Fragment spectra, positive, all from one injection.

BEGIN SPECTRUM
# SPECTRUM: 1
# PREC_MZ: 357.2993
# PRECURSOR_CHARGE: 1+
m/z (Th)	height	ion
111.1165	11.7	C8H15+
118.0870	10.9
247.2422	30.1	C18H31+ (C3H10O4 lost)
248.2436	8.6
265.2510	100.0	C18H33O+ (C3H8O3 lost)
266.2570	9.3
283.2665	11.0
339.2872	49.5	C21H39O3+ (H2O lost)
340.2897	14.1
357.3006	16.2	C21H41O4+ precursor
END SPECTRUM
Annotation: Likely formula C21H40O4 ([M+H]+, ion C21H41O4+). Class: Glycerolipids. RT 7.4 min.

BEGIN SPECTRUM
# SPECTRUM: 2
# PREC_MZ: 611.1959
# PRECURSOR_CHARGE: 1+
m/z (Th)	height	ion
129.0533	7.0	C6H9O3+
147.0642	5.4	C6H11O4+
177.0548	6.1	C10H9O3+
195.0290	5.6	C9H7O5+
303.0861	100.0	C16H15O6+
304.0878	20.3
345.0972	6.3	C18H17O7+
431.1330	7.1	C22H23O9+ (C6H12O6 lost)
449.1450	17.1	C22H25O10+ (C6H10O5 lost)
465.1405	20.2	C22H25O11+ (C6H10O4 lost)
END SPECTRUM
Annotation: Hesperidin, C28H34O15, [M+H]+, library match (level 2). SMILES COc1ccc(C2CC(=O)c3c(O)cc(OC4OC(COC5OC(C)C(O)C(O)C5O)C(O)C(O)C4O)cc3O2)cc1O Regioisomers cannot be ruled out by MS2. Belongs to Phenylpropanoids and polyketides > Flavonoids. RT 3.1 min.

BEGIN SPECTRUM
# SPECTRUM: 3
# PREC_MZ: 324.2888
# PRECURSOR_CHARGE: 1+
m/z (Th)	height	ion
97.1000	21.6	C7H13+
112.0835	21.9
163.1493	15.9
199.1691	30.1	C12H23O2+ (C8H15N lost)
207.1005	15.7
227.1985	23.5	C14H27O2+ (C6H11N lost)
247.2427	41.1	C18H31+ (C2H7NO2 lost)
265.2512	33.0	C18H33O+ (C2H5NO lost)
279.2371	15.0
283.2616	100.0	C18H35O2+ (C2H3N lost)
END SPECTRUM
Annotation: The ion is C20H38NO2+. RT 7.8 min.

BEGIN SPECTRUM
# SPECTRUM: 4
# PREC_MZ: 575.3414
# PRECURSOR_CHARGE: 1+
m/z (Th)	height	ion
171.1006	21.5	C9H15O3+
227.1277	100.0	C12H19O4+
245.1377	39.8	C12H21O5+
369.2293	59.8	C20H33O6+
387.2386	97.9	C20H35O7+ (C9H16O4 lost)
415.2330	68.0	C21H35O8+ (C8H16O3 lost)
539.3181	57.8	C29H47O9+ (2 H2O lost)
557.3367	70.5
558.3300	26.3
575.3378	39.3	C29H51O11+ precursor
END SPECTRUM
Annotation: Likely formula C29H50O11 ([M+H]+, ion C29H51O11+). Class: Glycerolipids. RT 5.2 min.

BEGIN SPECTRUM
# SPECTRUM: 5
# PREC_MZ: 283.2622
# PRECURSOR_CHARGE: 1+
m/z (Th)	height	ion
135.1158	15.0	C10H15+ (C8H20O2 lost)
153.1249	23.8
163.1469	25.5
177.1620	24.3
195.1727	19.1	C13H23O+ (C5H12O lost)
247.2419	78.0	C18H31+ (2 H2O lost)
248.2420	14.6
265.2521	100.0	C18H33O+ (H2O lost)
266.2577	29.8
283.2640	48.2	C18H35O2+ precursor
END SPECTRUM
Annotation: The ion is C18H35O2+. RT 7.8 min.

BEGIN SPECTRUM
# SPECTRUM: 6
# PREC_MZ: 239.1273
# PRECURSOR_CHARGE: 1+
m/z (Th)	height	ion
105.0328	13.9	C7H5O+ (C6H14O3 lost)
117.0904	14.1	C6H13O2+ (C7H6O2 lost)
123.0421	1.4
163.0751	100.0	C10H11O2+ (C3H8O2 lost)
164.0792	8.2
END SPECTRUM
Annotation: Likely formula C13H18O4 ([M+H]+, ion C13H19O4+). Class: Benzene and substituted derivatives. RT 4.1 min.
Chance of each structure for C13H18O4 [M+H]+: 1-(2-hydroxypropoxy)propan-2-yl benzoate, CC(O)COCC(C)OC(=O)c1ccccc1 30% | 3-(3-hydroxypropoxy)propyl benzoate, O=C(OCCCOCCCO)c1ccccc1 12% | 2-(2-hydroxypropoxy)propyl benzoate, CC(O)COC(C)COC(=O)c1ccccc1 6% | 1-(1-hydroxypropan-2-yloxy)propan-2-yl benzoate, CC(CO)OCC(C)OC(=O)c1ccccc1 6% | 2-(1-hydroxypropan-2-yloxy)propyl benzoate, CC(CO)OC(C)COC(=O)c1ccccc1 3% | other 43%

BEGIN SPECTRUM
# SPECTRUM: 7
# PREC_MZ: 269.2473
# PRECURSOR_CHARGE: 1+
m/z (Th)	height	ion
95.0866	15.7	C7H11+ (C10H22O2 lost)
109.0974	10.9
111.0810	10.6	C7H11O+ (C10H22O lost)
111.1167	9.5	C8H15+ (C9H18O2 lost)
125.0973	9.9
149.1329	10.1
219.2093	19.2	C16H27+ (CH6O2 lost)
223.2045	16.9	C15H27O+ (C2H6O lost)
237.2222	13.1	C16H29O+ (CH4O lost)
269.2479	100.0	C17H33O2+ precursor
END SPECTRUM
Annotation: The ion is C17H33O2+. RT 8.2 min.

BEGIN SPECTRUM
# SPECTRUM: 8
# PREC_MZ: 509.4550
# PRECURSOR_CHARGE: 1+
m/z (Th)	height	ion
111.0795	4.5	C7H11O+
163.1476	5.6	C12H19+
171.1380	4.8	C10H19O2+
185.1512	5.8
219.2098	23.1	C16H27+
237.2205	67.8	C16H29O+
238.2228	12.5
255.2315	100.0	C16H31O2+
256.2334	18.0
507.3260	6.7
END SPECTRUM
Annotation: The ion is C32H61O4+. RT 7.3 min.

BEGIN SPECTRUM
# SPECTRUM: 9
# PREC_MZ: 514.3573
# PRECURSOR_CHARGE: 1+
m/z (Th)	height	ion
143.1054	5.3	C8H15O2+
151.1146	3.4
161.1297	4.1
171.1375	100.0	C10H19O2+
172.1419	9.9
177.1117	3.5
301.1680	4.4
497.3284	22.4	C24H49O10+ (NH3 lost)
498.3331	5.4
514.3596	31.7	C24H52NO10+ precursor
END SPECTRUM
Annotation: Likely formula C24H48O10 ([M+NH4]+, ion C24H52NO10+). Class: Fatty Acyls. RT 5.0 min.
Chance of each structure for C24H48O10 [M+NH4]+: CCCCCCCC(=O)OCCOCCOCCOCCOCCOCCOCCOCCO 42% | CCCCC(CC)C(=O)OCCOCCOCCOCCOCCOCCOCCOCCO 23% | other 35%

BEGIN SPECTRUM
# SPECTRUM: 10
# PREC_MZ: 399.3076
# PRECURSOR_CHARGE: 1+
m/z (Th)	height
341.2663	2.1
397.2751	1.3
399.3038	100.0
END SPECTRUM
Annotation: Likely formula C21H44O5 ([M+Na]+, ion C21H44NaO5+). This ion alone may not settle the call. RT 6.7 min.

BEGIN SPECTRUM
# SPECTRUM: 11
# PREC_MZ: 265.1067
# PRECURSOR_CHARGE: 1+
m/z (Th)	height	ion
159.1167	19.0	C12H15+ (C2H2O5 lost)
173.0602	59.8	C11H9O2+ (C3H8O3 lost)
174.0590	13.1
190.0621	24.8
203.0635	25.1
205.0847	100.0	C12H13O3+ (C2H4O2 lost)
206.0928	12.0
217.0857	24.8	C13H13O3+ (CH4O2 lost)
235.0900	19.6
249.1479	12.3
END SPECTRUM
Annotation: The ion is C14H17O5+. RT 3.7 min.

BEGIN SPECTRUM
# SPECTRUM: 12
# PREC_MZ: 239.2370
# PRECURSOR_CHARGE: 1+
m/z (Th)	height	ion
81.0691	38.9	C6H9+ (C10H22O lost)
83.0860	29.2	C6H11+ (C10H20O lost)
85.1020	37.1	C6H13+ (C10H18O lost)
95.0851	100.0	C7H11+ (C9H20O lost)
97.1011	24.0	C7H13+ (C9H18O lost)
99.1141	18.1
109.1003	53.8	C8H13+ (C8H18O lost)
111.1161	13.2	C8H15+ (C8H16O lost)
123.1168	10.6	C9H15+ (C7H16O lost)
239.2361	48.6	C16H31O+ precursor
END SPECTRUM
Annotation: The ion is C16H31O+. Class: Fatty Acyls. RT 7.7 min.

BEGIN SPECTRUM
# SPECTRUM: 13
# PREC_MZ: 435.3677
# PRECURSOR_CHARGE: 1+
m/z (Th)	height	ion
89.0581	12.0
133.0856	36.3
177.1118	22.7
195.1206	7.5
239.1485	54.3	C10H23O6+ (C14H28 lost)
240.1518	6.3
241.2498	4.2
285.2808	9.1
286.2808	3.9
435.3662	100.0	C24H51O6+ precursor
END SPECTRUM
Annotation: Likely formula C24H50O6 ([M+H]+, ion C24H51O6+). Class: Organooxygen compounds. RT 7.4 min.
Chance of each structure for C24H50O6 [M+H]+: CCCCCCCCCCCCCCOCCOCCOCCOCCOCCO 47% | other 53%

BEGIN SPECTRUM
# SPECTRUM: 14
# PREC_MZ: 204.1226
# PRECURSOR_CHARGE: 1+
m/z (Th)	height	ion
86.0971	6.4	C5H12N+ (C4H6O4 lost)
132.1021	3.8
139.1039	3.0
158.1180	100.0	C8H16NO2+ (CH2O2 lost)
159.1220	11.1
172.0485	2.4
180.0283	3.9
186.1124	24.0	C9H16NO3+ (H2O lost)
187.1235	2.8
204.1229	41.7	C9H18NO4+ precursor
END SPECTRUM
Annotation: The ion is C9H18NO4+. Class: Carboxylic acids and derivatives. RT 2.6 min.

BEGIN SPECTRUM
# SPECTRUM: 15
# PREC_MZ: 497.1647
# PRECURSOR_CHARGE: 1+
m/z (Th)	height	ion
151.0380	100.0	C8H7O3+
152.0408	12.7
169.0502	40.4	C8H9O4+
185.0803	65.3	C9H13O4+
280.1403	12.3
295.0817	31.2	C14H15O7+
296.0838	11.8
297.1467	15.3	C19H21O3+
313.0902	61.7	C14H17O8+ (C9H12O4 lost)
314.0982	12.2
END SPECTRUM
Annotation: Likely formula C23H28O12 ([M+H]+, ion C23H29O12+). Class: Tannins. RT 3.3 min.
Chance of each structure for C23H28O12 [M+H]+: COc1cc(C(=O)OCC2OC(Oc3cc(OC)c(OC)c(OC)c3)C(O)C(O)C2O)ccc1O 44% | other 56%

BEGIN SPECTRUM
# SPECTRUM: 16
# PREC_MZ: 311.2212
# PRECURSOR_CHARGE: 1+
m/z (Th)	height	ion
85.0635	15.1	C5H9O+
137.0960	21.4	C9H13O+ (C9H18O3 lost)
151.0394	25.2	C8H7O3+ (C10H24O lost)
155.1044	25.5
193.1571	25.3	C13H21O+ (C5H10O3 lost)
211.1684	100.0	C13H23O2+ (C5H8O2 lost)
257.1867	16.8
275.2015	16.4	C18H27O2+ (2 H2O lost)
293.2121	96.4	C18H29O3+ (H2O lost)
311.2193	43.7	C18H31O4+ precursor
END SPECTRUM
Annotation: Best ion formula, uncertain: C18H31O4+. RT 3.8 min.

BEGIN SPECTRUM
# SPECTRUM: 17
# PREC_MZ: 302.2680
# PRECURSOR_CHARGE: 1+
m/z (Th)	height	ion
183.1710	4.9
236.2390	17.1
246.2182	4.2
249.2244	3.9
264.2353	6.3
266.2478	100.0	C17H32NO+ (2 H2O lost)
267.2491	21.8
284.2592	26.7	C17H34NO2+ (H2O lost)
285.2583	8.6
302.2680	25.2	C17H36NO3+ precursor
END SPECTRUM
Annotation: The ion is C17H36NO3+. This ion alone may not settle the call. RT 4.6 min.

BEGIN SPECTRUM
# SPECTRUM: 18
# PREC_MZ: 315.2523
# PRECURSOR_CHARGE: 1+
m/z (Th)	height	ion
109.1000	26.2	C8H13+
135.1141	32.5
149.0637	27.2
149.1326	19.9	C11H17+ (C7H18O4 lost)
205.1933	62.0	C15H25+ (C3H10O4 lost)
223.2050	100.0	C15H27O+ (C3H8O3 lost)
224.2087	22.7
241.2128	30.4
297.2428	73.7	C18H33O3+ (H2O lost)
315.2532	37.5	C18H35O4+ precursor
END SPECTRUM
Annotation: Likely formula C18H34O4 ([M+H]+, ion C18H35O4+). Class: Glycerolipids. RT 6.4 min.

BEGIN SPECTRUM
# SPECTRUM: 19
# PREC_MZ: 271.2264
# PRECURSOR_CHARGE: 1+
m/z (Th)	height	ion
193.1951	21.0	C14H25+ (C2H6O3 lost)
207.2072	17.1
211.2056	93.3	C14H27O+ (C2H4O2 lost)
212.2115	16.2
217.1946	60.1	C16H25+ (3 H2O lost)
235.2049	100.0	C16H27O+ (2 H2O lost)
236.2076	26.0
253.2157	80.2	C16H29O2+ (H2O lost)
254.2184	24.0
271.2240	19.7	C16H31O3+ precursor
END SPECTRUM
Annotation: The ion is C16H31O3+. RT 6.3 min.

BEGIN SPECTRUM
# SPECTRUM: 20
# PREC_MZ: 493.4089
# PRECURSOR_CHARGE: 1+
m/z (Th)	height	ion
89.0591	18.3
97.1002	6.2	C7H13+
133.0854	54.4
177.1116	40.6
211.2429	10.0	C15H31+
221.1418	8.5
283.1751	56.3	C12H27O7+
284.1747	10.5
299.2912	21.5
493.4096	100.0	C27H57O7+ precursor
END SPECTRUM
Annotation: Likely formula C27H56O7 ([M+H]+, ion C27H57O7+). Class: Organooxygen compounds. RT 7.7 min.
Chance of each structure for C27H56O7 [M+H]+: CCCCCCCCCCCCCCCOCCOCCOCCOCCOCCOCCO 45% | CC(C)CCCC(C)CCCC(C)CCOCCOCCOCCOCCOCCOCCO 4% | other 51%

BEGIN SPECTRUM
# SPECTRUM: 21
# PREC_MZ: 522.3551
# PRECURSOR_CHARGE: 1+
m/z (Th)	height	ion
109.1021	1.6
124.9998	2.0
177.1661	1.5
184.0726	100.0	C5H15NO4P+
185.0782	5.3
186.0782	2.2
504.3367	2.9
519.3320	2.9
520.3422	1.5
522.3517	50.1	C26H53NO7P+ precursor
END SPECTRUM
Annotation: The ion is C26H53NO7P+. Class: Glycerophospholipids. RT 5.9 min.

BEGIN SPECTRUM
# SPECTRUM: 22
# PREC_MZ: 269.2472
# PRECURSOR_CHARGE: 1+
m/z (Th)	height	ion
95.0835	2.9
103.0735	2.9
109.1023	2.7
123.1177	2.7
211.2049	46.6	C14H27O+ (C3H6O lost)
212.2087	5.2
229.2160	100.0	C14H29O2+ (C3H4 lost)
230.2199	7.4
247.2264	21.7
269.2474	3.4	C17H33O2+ precursor
END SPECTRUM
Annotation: The ion is C17H33O2+. Class: Fatty Acyls. RT 7.0 min.

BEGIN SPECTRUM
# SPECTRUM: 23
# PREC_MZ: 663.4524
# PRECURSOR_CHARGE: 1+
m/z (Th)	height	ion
327.0774	20.4
383.1404	23.9	C22H24O4P+
439.2013	31.0	C26H32O4P+
495.2661	50.9	C30H40O4P+ (C12H24 lost)
496.2683	16.2
551.3268	35.4	C34H48O4P+ (C8H16 lost)
552.3305	12.3
607.3905	31.9	C38H56O4P+ (C4H8 lost)
608.3926	11.3
663.4531	100.0	C42H64O4P+ precursor
END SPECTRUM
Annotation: Putatively Tris(2,4-di-tert-butylphenyl)phosphate (C42H63O4P, [M+H]+): CC(C)(C)c1ccc(OP(=O)(Oc2ccc(C(C)(C)C)cc2C(C)(C)C)Oc2ccc(C(C)(C)C)cc2C(C)(C)C)c(C(C)(C)C)c1. (Organic acids and derivatives > Organic phosphoric acids and derivatives). RT 9.4 min.

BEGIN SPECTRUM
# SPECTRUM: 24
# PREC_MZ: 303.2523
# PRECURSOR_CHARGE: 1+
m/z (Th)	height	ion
95.0853	7.7	C7H11+
109.1020	6.5	C8H13+ (C9H22O4 lost)
123.1150	11.5
193.1933	7.0	C14H25+ (C3H10O4 lost)
211.2050	87.4	C14H27O+ (C3H8O3 lost)
212.2095	9.9
229.2155	8.4	C14H29O2+ (C3H6O2 lost)
285.2419	100.0	C17H33O3+ (H2O lost)
286.2464	23.2
303.2537	4.1	C17H35O4+ precursor
END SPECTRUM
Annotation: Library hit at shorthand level: MG 14:0 | C17H34O4 | [M+H]+. The spectrum gives chain length, not branching or attachment site. Class: monoacylglycerol. RT 6.6 min.

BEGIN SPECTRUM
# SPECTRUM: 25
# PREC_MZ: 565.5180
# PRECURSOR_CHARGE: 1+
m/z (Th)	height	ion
121.1012	6.0	C9H13+
135.1159	5.7	C10H15+
247.2405	23.0	C18H31+
248.2413	5.0
265.2510	100.0	C18H33O+
266.2554	22.0
283.2623	76.9	C18H35O2+
284.2651	19.4
529.4967	8.0	C36H65O2+ (2 H2O lost)
547.5074	5.0	C36H67O3+ (H2O lost)
END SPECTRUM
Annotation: The ion is C36H69O4+. Class: Fatty Acyls. RT 7.8 min.

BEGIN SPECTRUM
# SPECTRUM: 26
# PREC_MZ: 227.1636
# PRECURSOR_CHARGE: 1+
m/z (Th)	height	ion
109.1005	21.6	C8H13+ (C5H10O3 lost)
127.0740	8.0	C7H11O2+ (C6H12O lost)
127.1112	76.0	C8H15O+ (C5H8O2 lost)
151.1099	9.2
167.1445	10.0
169.1233	9.9	C10H17O2+ (C3H6O lost)
191.1418	24.3	C13H19O+ (2 H2O lost)
209.1529	81.4	C13H21O2+ (H2O lost)
210.1560	15.0
227.1638	100.0	C13H23O3+ precursor
END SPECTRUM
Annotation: The ion is C13H23O3+. RT 3.0 min.

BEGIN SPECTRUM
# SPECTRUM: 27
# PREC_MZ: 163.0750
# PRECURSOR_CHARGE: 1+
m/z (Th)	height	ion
105.0328	31.2	C7H5O+ (C3H6O lost)
106.0378	6.7
118.0738	6.3
121.1007	5.5
131.0473	3.7
135.0811	2.1	C9H11O+ (CO lost)
145.0076	5.1
163.0747	100.0	C10H11O2+ precursor
END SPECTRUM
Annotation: Likely formula C10H10O2 ([M+H]+, ion C10H11O2+). RT 6.0 min.
Chance of each structure for C10H10O2 [M+H]+: Benzoylacetone, CC(=O)CC(=O)c1ccccc1 44% | [6-(2-methoxyethenyl)cyclohexa-2,4-dien-1-ylidene]methanone, COC=CC1C=CC=CC1=C=O 14% | Allyl benzoate, C=CCOC(=O)c1ccccc1 7% | other 35%

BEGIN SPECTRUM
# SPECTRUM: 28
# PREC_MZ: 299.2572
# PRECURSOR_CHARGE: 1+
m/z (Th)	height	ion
85.0291	9.2	C4H5O2+
97.0652	18.0	C6H9O+
97.1013	16.3	C7H13+
121.1000	30.5	C9H13+ (C9H22O3 lost)
163.1457	17.0
219.2102	41.2	C16H27+ (C2H8O3 lost)
220.2146	24.1
237.2213	100.0	C16H29O+ (C2H6O2 lost)
238.2253	10.2
299.2562	35.5	C18H35O3+ precursor
END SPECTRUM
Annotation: The ion is C18H35O3+. RT 7.3 min.

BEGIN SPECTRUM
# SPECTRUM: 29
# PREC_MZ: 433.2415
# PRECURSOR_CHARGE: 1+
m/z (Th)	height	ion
125.0972	4.4
171.0998	7.4	C9H15O3+
189.1101	15.8
227.1274	59.1	C12H19O4+
228.1306	5.1
245.1373	100.0	C12H21O5+ (C9H16O4 lost)
246.1400	9.6
397.2217	15.3	C21H33O7+ (2 H2O lost)
415.2292	54.0	C21H35O8+ (H2O lost)
416.2328	11.5
END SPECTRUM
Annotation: Best ion formula, uncertain: C21H37O9+. RT 4.3 min.

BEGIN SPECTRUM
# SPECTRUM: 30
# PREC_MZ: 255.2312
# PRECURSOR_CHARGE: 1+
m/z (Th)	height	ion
135.1155	13.7	C10H15+ (C6H16O2 lost)
153.1262	19.8	C10H17O+ (C6H14O lost)
163.1489	14.8
167.1445	20.1
181.1564	14.4
185.1527	16.5	C11H21O2+ (C5H10 lost)
219.2104	70.0	C16H27+ (2 H2O lost)
237.2205	100.0	C16H29O+ (H2O lost)
238.2240	14.5
255.2317	54.2	C16H31O2+ precursor
END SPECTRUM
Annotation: The ion is C16H31O2+. RT 7.2 min.

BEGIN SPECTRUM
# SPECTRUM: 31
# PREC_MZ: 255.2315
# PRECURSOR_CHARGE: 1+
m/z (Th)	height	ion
97.0651	28.1	C6H9O+ (C10H22O lost)
135.1189	16.7
149.1315	15.1
150.1350	24.0
163.1480	33.5
185.1516	17.6
219.2095	76.0	C16H27+ (2 H2O lost)
237.2199	100.0	C16H29O+ (H2O lost)
238.2212	15.5
255.2319	96.2	C16H31O2+ precursor
END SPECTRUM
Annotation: The ion is C16H31O2+. Class: Lactones. RT 5.8 min.
Chance of each structure for C16H30O2 [M+H]+: 5-hexadecanolide, CCCCCCCCCCCC1CCCC(=O)O1 20% | other 80%

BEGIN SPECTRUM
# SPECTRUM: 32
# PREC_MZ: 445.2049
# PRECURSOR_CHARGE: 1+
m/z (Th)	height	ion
103.0375	2.8
189.0878	4.1
193.0883	4.9
199.1115	2.8	C14H15O+
217.1202	3.4	C14H17O2+
235.1328	3.6	C14H19O3+
247.1309	14.7	C15H19O3+ (C6H14O7 lost)
265.1436	100.0	C15H21O4+ (C6H12O6 lost)
266.1485	10.7
291.1254	2.5
END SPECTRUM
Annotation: Level 3: C21H32O10 | [M+H]+ | CC(C=CC1(O)C2(C)COC1(C)CC(OC1OC(CO)C(O)C(O)C1O)C2)=CC(=O)O or isomer. Compound class: Lipids and lipid-like molecules / Prenol lipids. RT 2.5 min.

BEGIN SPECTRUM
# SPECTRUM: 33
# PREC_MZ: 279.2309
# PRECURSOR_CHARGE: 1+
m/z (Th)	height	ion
95.0849	49.7	C7H11+ (C11H20O2 lost)
109.1000	27.0	C8H13+ (C10H18O2 lost)
137.1326	32.6	C10H17+ (C8H14O2 lost)
165.1259	23.4	C11H17O+ (C7H14O lost)
181.1200	20.6
195.1395	21.2
209.1579	18.7
243.2106	35.7	C18H27+ (2 H2O lost)
261.2206	45.9	C18H29O+ (H2O lost)
279.2308	100.0	C18H31O2+ precursor
END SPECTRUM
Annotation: The ion is C18H31O2+. RT 7.1 min.

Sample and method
Source: Homo sapiens
MS platform: maXis
Preparation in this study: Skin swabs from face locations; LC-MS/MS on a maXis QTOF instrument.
Sample metadata: time: end of washout, week 4; material: facial skin swab; treatment: no cleanser (washout, water only)
Dataset: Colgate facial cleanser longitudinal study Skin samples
